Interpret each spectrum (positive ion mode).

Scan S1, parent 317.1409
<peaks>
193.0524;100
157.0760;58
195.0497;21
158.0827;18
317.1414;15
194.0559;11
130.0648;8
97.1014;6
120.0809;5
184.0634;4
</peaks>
Ion C18H22ClN2O+, likely [M+H]+ of C18H21ClN2O; structure open. (p = 0.97). Retention 11.5 min.
Peak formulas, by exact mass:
m/z 317.1414 C18H22ClN2O+ (precursor)
m/z 193.0524 C10H10ClN2+ (loss of C8H12O)
m/z 157.0760 C10H9N2+ (loss of C8H13ClO)
m/z 130.0648 C9H8N+ (loss of C9H14ClNO)
m/z 120.0809 C8H10N+ (loss of C10H12ClNO)
m/z 97.1014 C7H13+
Ranked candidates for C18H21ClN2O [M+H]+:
Cc1cc(Cl)c(NC(=O)CC2CCCCC2)c2cccnc12 (in silico): 14%
something else: 86%

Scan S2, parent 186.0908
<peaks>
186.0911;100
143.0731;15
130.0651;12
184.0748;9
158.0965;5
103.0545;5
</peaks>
Formula only (level 4): ion C12H12NO+; adduct uncertain. Retention 11.6 min.
Peak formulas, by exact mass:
m/z 186.0911 C12H12NO+ (precursor)
m/z 158.0965 C11H12N+ (loss of CO)
m/z 143.0731 C10H9N+•
m/z 130.0651 C9H8N+ (loss of C3H4O)
m/z 103.0545 C8H7+ (loss of C4H5NO)

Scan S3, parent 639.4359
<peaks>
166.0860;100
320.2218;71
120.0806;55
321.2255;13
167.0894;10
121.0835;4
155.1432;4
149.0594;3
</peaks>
Ion formula C38H59N2O6+; adduct and structure open. Class: Carboxylic acids and derivatives. (p = 0.97). Retention 11.4 min.
Peak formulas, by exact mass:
m/z 320.2218 C19H30NO3+
m/z 166.0860 C9H12NO2+
m/z 120.0806 C8H10N+

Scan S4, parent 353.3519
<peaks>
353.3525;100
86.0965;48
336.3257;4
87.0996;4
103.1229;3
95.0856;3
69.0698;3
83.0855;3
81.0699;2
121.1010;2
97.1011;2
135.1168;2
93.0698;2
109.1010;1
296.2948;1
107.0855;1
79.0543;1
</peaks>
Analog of FA 17:1 amide of putrescine; mass difference +14.0157, +CH2. Ion C22H45N2O+, neutral C22H44N2O. Suggests one more CH2 (methylated form or homolog). Treat the relationship as a lead only. Retention 11.5 min.
Peak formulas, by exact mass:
m/z 353.3525 C22H45N2O+ (precursor)
m/z 336.3257 C22H42NO+ (loss of NH3)
m/z 135.1168 C10H15+
m/z 121.1010 C9H13+
m/z 109.1010 C8H13+
m/z 107.0855 C8H11+
m/z 103.1229 C5H15N2+
m/z 97.1011 C7H13+
m/z 95.0856 C7H11+
m/z 93.0698 C7H9+
m/z 86.0965 C5H12N+
m/z 83.0855 C6H11+
m/z 81.0699 C6H9+
m/z 79.0543 C6H7+
m/z 69.0698 C5H9+

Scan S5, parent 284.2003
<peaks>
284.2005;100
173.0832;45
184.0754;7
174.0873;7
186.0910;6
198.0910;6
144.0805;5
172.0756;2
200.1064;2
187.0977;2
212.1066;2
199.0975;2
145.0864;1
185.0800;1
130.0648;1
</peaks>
Ion formula C19H26NO+; adduct and structure open. (p = 1.00). Retention 11.5 min.
Peak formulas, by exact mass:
m/z 284.2005 C19H26NO+ (precursor)
m/z 212.1066 C14H14NO+ (loss of C5H12)
m/z 200.1064 C13H14NO+ (loss of C6H12)
m/z 198.0910 C13H12NO+ (loss of C6H14)
m/z 186.0910 C12H12NO+ (loss of C7H14)
m/z 184.0754 C12H10NO+ (loss of C7H16)
m/z 173.0832 C11H11NO+•
m/z 172.0756 C11H10NO+ (loss of C8H16)
m/z 144.0805 C10H10N+ (loss of C9H16O)

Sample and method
Organism: Burkholderia
MS platform: impact
Run details: time: 48 h; extract: ethyl acetate; medium: LB
Project: Burkholderia trimethoprim LB
